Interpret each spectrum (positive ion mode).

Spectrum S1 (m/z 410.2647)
peakList = [(410.2622, 18, "C21H36N3O5+ (precursor)"), (296.2072, 6), (295.2013, 61, "C16H27N2O3+"), (267.2054, 5, "C15H27N2O2+"), (217.1617, 7), (197.1362, 9), (196.1334, 100, "C11H18NO2+"), (169.1454, 10), (168.1383, 40, "C10H18NO+"), (116.0704, 15, "C5H10NO2+")]
Annotation: Ion C21H36N3O5+, likely [M+H]+ of C21H35N3O5; structure open. Class: Carboxylic acids and derivatives. Estimated probability 0.95. tR 4.3 min.

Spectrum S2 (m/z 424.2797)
peakList = [(424.2765, 19, "C22H38N3O5+ (precursor)"), (413.7535, 8), (407.0789, 6), (405.2179, 8), (404.2133, 7), (310.2182, 15, "C21H28NO+"), (309.2187, 77, "C17H29N2O3+"), (292.1772, 9), (281.2199, 7, "C16H29N2O2+"), (278.1806, 8), (276.1877, 8), (211.1456, 7), (197.1363, 25), (196.1341, 100, "C11H18NO2+"), (189.0732, 7), (168.1389, 86, "C10H18NO+"), (161.0917, 9, "C6H13N2O3+"), (160.0448, 8), (133.1027, 9, "C10H13+"), (131.0514, 8), (116.0684, 10), (84.0808, 10, "C5H10N+")]
Annotation: Ion C22H38N3O5+, likely [M+H]+ of C22H37N3O5; structure open. Estimated probability 0.91. tR 4.8 min.

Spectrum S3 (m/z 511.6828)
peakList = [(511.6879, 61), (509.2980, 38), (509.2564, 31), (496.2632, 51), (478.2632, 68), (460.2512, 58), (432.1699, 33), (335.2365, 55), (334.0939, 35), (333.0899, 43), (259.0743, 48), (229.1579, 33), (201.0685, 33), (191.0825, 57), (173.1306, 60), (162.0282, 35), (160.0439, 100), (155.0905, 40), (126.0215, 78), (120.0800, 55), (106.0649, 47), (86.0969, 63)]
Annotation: No confident match or formula. tR 4.3 min.

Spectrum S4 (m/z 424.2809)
peakList = [(422.2631, 6), (422.2239, 5), (422.1695, 7), (310.2202, 5), (309.2180, 48, "C17H29N2O3+"), (281.2228, 9, "C16H29N2O2+"), (197.1355, 9), (196.9868, 5), (196.1326, 100, "C11H18NO2+"), (169.1430, 7), (168.1390, 42, "C10H18NO+"), (161.1307, 4, "C12H17+"), (160.0396, 7, "C9H6NO2+"), (129.1008, 5, "C6H13N2O+"), (123.0560, 4, "C6H7N2O+"), (116.0724, 22), (114.0580, 5)]
Annotation: Ion C22H38N3O5+, likely [M+H]+ of C22H37N3O5; structure open. Estimated probability 0.92. tR 4.7 min.

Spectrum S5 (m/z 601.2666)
peakList = [(601.2640, 12, "C33H37N4O7+ (precursor)"), (464.2676, 6, "C31H34N3O+"), (303.1342, 17, "C16H19N2O4+"), (300.1429, 19), (299.1385, 100, "C17H19N2O3+"), (285.1234, 8, "C16H17N2O3+"), (271.1425, 7), (243.1112, 6), (225.1030, 7, "C14H13N2O+"), (120.0820, 4, "C8H10N+")]
Annotation: Ion C33H37N4O7+, likely [M+H]+ of C33H36N4O7; structure open. Class: Tetrapyrroles and derivatives. Estimated probability 0.90. tR 5.1 min.

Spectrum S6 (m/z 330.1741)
peakList = [(330.1730, 100, "C16H28NO4S+ (precursor)"), (313.1498, 10, "C16H25O4S+ loss of NH3"), (312.1632, 33, "C16H26NO3S+ loss of H2O"), (294.1503, 4, "C16H24NO2S+ loss of 2 H2O"), (285.1889, 3), (284.1668, 4, "C15H26NO2S+ loss of CH2O2"), (266.1595, 6, "C15H24NOS+ loss of CH2O2 + H2O"), (244.1351, 5), (241.1230, 3, "C13H21O2S+ loss of C3H7NO2"), (227.1282, 4, "C12H19O4+"), (226.1771, 7), (226.1334, 9), (225.1306, 53, "C13H21OS+"), (210.1553, 7), (209.1535, 34, "C13H21O2+"), (208.1718, 26), (157.1036, 3, "C9H17S+"), (141.1287, 15, "C9H17O+"), (139.0216, 7, "C7H7OS+"), (123.1151, 3, "C9H15+"), (122.0272, 8, "C3H8NO2S+"), (88.0409, 4, "C3H6NO2+")]
Annotation: Ion C16H28NO4S+, likely [M+H]+ of C16H27NO4S; structure open. Class: Carboxylic acids and derivatives. Estimated probability 0.90. tR 5.0 min.

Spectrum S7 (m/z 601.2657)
peakList = [(601.2662, 16, "C33H37N4O7+ (precursor)"), (303.1342, 22, "C16H19N2O4+"), (301.1534, 4), (300.1423, 17), (299.1391, 100, "C17H19N2O3+"), (285.1241, 9)]
Annotation: Ion formula C33H37N4O7+; adduct and structure open. Estimated probability 0.95. tR 5.5 min.

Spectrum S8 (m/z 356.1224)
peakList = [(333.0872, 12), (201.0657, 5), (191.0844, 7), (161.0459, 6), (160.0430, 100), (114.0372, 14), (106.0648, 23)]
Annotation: Not annotated. tR 4.3 min.

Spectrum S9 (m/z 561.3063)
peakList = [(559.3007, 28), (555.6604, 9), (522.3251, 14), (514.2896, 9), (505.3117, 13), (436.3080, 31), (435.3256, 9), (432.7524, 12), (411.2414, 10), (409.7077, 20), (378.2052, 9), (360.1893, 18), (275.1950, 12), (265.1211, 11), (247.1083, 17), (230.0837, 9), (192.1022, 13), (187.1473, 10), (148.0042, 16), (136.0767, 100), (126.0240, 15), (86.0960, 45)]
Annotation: Unassigned. tR 4.9 min.

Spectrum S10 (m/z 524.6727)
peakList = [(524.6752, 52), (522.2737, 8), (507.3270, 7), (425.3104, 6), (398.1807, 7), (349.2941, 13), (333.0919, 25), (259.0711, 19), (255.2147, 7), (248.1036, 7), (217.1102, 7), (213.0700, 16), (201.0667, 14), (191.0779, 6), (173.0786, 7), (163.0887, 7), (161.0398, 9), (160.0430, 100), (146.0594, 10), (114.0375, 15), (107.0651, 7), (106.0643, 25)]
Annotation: Not annotated. tR 5.5 min.

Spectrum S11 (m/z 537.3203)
peakList = [(537.3206, 100, "C25H49N2O8S+ (precursor)"), (535.3036, 5), (535.2628, 1), (534.2726, 3), (520.2897, 1, "C25H46NO8S+ loss of NH3"), (414.3138, 1), (413.3105, 3), (412.3056, 12, "C23H42NO5+"), (411.3155, 1), (376.2137, 2, "C18H34NO5S+"), (358.2065, 3, "C18H32NO4S+"), (353.2369, 2, "C17H37O5S+"), (325.2365, 2), (287.2247, 4), (223.2071, 1, "C15H27O+"), (187.1454, 1, "C9H19N2O2+"), (163.1077, 1, "C6H15N2O3+"), (162.1089, 1), (160.0418, 1, "C6H10NO2S+"), (144.1017, 2, "C7H14NO2+"), (126.0217, 5, "C2H8NO3S+"), (85.0289, 2, "C4H5O2+")]
Annotation: Ion C25H49N2O8S+, likely [M+H]+ of C25H48N2O8S; structure open. Class: Fatty Acyls. Estimated probability 0.91. tR 4.7 min.
Candidates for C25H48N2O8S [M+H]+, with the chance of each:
- C[N+](C)(C)CC(CC(=O)[O-])OC(=O)CCCCCCCCCCCCCCC(=O)NCCS(=O)(=O)O (in silico) 0.19
- something else 0.81

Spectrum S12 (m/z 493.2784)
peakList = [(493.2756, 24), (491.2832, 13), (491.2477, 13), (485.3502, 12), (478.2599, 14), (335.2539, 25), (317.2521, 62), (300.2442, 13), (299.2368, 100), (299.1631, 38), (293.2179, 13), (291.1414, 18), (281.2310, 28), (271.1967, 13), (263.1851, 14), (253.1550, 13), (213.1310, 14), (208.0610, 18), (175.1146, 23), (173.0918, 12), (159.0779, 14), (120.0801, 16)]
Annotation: Not annotated. tR 4.7 min.

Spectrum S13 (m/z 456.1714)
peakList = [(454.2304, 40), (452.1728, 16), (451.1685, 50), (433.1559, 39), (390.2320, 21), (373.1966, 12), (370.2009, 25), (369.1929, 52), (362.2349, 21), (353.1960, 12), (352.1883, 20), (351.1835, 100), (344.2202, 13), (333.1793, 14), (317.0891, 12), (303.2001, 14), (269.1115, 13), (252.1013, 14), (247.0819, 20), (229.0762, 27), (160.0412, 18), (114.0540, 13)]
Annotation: Not annotated. tR 5.0 min.

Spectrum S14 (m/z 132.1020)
peakList = [(132.1010, 61, "C6H14NO2+ (precursor)"), (122.0173, 8), (113.9624, 5), (108.9393, 15), (99.0011, 14), (97.0087, 9), (86.0964, 100, "C5H12N+ loss of CH2O2")]
Annotation: Ion C6H14NO2+, likely [M+H]+ of C6H13NO2; structure open. Class: Carboxylic acids and derivatives. Estimated probability 0.96. tR 5.4 min.
Candidates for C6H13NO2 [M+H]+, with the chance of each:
- Leucine, CC(C)CC(N)C(=O)O 0.15
- Isoleucine, CCC(C)C(N)C(=O)O 0.13
- Norleucine, CCCCC(N)C(=O)O 0.03
- something else 0.69

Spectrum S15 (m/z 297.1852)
peakList = [(297.1846, 100, "C20H25O2+ (precursor)"), (295.2313, 5), (293.1320, 9), (282.1620, 31), (277.2169, 6), (252.1869, 6), (251.1777, 18, "C19H23+ loss of CH2O2"), (237.1618, 14, "C18H21+ loss of C2H4O2"), (236.1611, 9), (209.1364, 7), (207.1197, 8), (196.1269, 6), (195.1179, 20, "C15H15+"), (190.9865, 5), (181.1014, 14, "C14H13+"), (171.1134, 9), (167.0820, 5), (166.0744, 4), (145.1014, 44, "C11H13+"), (141.0685, 6, "C11H9+"), (106.9619, 5), (99.0802, 6, "C6H11O+")]
Annotation: Ion formula C20H25O2+; adduct and structure open. Estimated probability 0.95. tR 4.7 min.
Candidates, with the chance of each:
- CC(C)(O)c1ccc2c(c1)C(O)CC1C(C)(C(=O)O)CCCC21C as [M+H-2H2O]+ 0.30
- Aquilarabietic acid H, C=C(C)c1ccc2c(c1)C(O)CC1C(C)(C(=O)O)CCCC21C as [M+H-H2O]+ 0.04
- something else 0.66

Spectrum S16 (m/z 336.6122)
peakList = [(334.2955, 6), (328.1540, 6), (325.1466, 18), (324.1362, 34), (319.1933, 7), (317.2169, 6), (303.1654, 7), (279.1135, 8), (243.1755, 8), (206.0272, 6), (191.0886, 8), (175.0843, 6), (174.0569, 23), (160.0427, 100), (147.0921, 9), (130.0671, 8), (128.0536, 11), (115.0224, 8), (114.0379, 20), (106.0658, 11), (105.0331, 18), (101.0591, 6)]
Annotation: No confident match or formula. tR 4.7 min.

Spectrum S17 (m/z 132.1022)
peakList = [(132.1018, 71, "C6H14NO2+ (precursor)"), (113.9604, 5), (86.0950, 100, "C5H12N+ loss of CH2O2")]
Annotation: Ion C6H14NO2+, likely [M+H]+ of C6H13NO2; structure open. Class: Carboxylic acids and derivatives. Estimated probability 0.98. tR 5.3 min.
Candidates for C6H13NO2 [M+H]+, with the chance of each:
- Leucine, CC(C)CC(N)C(=O)O 0.12
- Isoleucine, CCC(C)C(N)C(=O)O 0.04
- something else 0.84

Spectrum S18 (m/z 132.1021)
peakList = [(132.1009, 85, "C6H14NO2+ (precursor)"), (116.9732, 5), (115.9637, 13), (113.9554, 15), (87.0971, 8), (86.0969, 100, "C5H12N+ loss of CH2O2")]
Annotation: Ion C6H14NO2+, likely [M+H]+ of C6H13NO2; structure open. Class: Carboxylic acids and derivatives. Estimated probability 0.98. tR 5.9 min.
Candidates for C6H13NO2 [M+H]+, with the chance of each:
- Leucine, CC(C)CC(N)C(=O)O 0.34
- Isoleucine, CCC(C)C(N)C(=O)O 0.04
- something else 0.62

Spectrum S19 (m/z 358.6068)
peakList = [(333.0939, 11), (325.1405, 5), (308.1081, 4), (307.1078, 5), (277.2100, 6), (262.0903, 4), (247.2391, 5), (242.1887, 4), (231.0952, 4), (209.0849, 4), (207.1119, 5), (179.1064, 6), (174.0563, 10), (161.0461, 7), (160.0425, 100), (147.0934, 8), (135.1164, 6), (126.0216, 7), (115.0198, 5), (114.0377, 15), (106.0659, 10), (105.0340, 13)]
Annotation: No confident match or formula. tR 4.5 min.

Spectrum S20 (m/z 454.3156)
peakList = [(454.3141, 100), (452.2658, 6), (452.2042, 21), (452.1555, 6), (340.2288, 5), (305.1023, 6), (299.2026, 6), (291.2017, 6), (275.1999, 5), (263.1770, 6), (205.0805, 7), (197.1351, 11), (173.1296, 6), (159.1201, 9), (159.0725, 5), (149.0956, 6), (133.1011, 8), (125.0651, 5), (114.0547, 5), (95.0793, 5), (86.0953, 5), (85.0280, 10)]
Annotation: Unassigned. tR 5.6 min.

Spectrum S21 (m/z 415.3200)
peakList = [(415.3196, 66, "C27H43O3+ (precursor)"), (413.3035, 41), (399.3095, 9), (398.3155, 24), (397.3106, 100, "C27H41O2+ loss of H2O"), (396.2977, 15), (395.2975, 21), (254.2018, 10), (223.1590, 8), (217.1575, 8, "C15H21O+"), (215.1797, 18, "C16H23+"), (213.1618, 29, "C16H21+"), (185.1321, 12, "C14H17+"), (173.1329, 11, "C13H17+"), (163.1057, 9), (149.1352, 9), (145.1046, 8), (143.0849, 11, "C11H11+"), (133.1027, 12, "C10H13+"), (121.0984, 11), (105.0712, 8, "C8H9+"), (85.0294, 14, "C4H5O2+")]
Annotation: Ion formula C27H43O3+; adduct and structure open. Class: Steroids and steroid derivatives. Estimated probability 0.96. tR 5.7 min.

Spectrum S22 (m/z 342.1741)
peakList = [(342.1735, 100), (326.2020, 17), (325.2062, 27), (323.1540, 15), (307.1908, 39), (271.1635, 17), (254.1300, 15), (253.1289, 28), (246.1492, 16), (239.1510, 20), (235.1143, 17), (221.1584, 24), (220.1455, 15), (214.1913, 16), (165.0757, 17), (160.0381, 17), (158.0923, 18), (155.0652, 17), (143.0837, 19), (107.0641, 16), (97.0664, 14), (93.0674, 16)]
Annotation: No confident match or formula. tR 5.0 min.

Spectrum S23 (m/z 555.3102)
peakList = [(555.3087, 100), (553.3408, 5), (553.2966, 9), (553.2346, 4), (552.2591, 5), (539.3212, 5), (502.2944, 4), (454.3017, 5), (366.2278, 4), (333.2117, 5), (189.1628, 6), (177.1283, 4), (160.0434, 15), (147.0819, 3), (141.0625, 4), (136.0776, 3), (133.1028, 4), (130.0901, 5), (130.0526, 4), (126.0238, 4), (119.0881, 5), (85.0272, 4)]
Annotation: No annotation. tR 5.5 min.

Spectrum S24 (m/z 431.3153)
peakList = [(431.3181, 36, "C27H43O4+ (precursor)"), (429.3002, 13), (415.3115, 8), (414.3098, 17), (413.3039, 100, "C27H41O3+ loss of H2O"), (399.3256, 15), (397.2977, 6), (306.2190, 8), (293.2093, 8, "C18H29O3+"), (267.1086, 7), (255.2076, 15), (241.1953, 8, "C18H25+"), (213.1638, 13, "C16H21+"), (201.1663, 8), (197.1261, 10), (195.1372, 9, "C12H19O2+"), (171.1135, 11), (159.1181, 19, "C12H15+"), (147.1133, 9), (123.0807, 6, "C8H11O+"), (122.0281, 10), (119.0803, 11)]
Annotation: Ion formula C27H43O4+; adduct and structure open. Estimated probability 0.98. tR 4.9 min.

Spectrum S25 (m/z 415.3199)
peakList = [(415.3214, 100, "C27H43O3+ (precursor)"), (413.3048, 35), (400.2556, 6), (399.3186, 7), (398.3149, 32), (397.3080, 98, "C27H41O2+ loss of H2O"), (395.2917, 10), (301.2173, 6, "C20H29O2+"), (289.2351, 6), (289.2159, 6, "C19H29O2+"), (227.1774, 6, "C17H23+"), (213.1654, 14, "C16H21+"), (199.1474, 8, "C15H19+"), (185.1347, 11), (171.1215, 7), (163.1491, 6, "C12H19+"), (160.0428, 15), (159.1172, 13, "C12H15+"), (145.1028, 13, "C11H13+"), (121.1005, 6, "C9H13+"), (109.0998, 6, "C8H13+"), (95.0839, 5, "C7H11+")]
Annotation: Ion formula C27H43O3+; adduct and structure open. Class: Steroids and steroid derivatives. Estimated probability 1.00. tR 5.8 min.

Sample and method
Organism or sample type: Mus musculus
Acquired on: maXis
Preparation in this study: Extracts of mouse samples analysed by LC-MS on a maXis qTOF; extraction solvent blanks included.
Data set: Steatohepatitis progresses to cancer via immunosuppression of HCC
Keywords: HCC, NAFLD, NASH
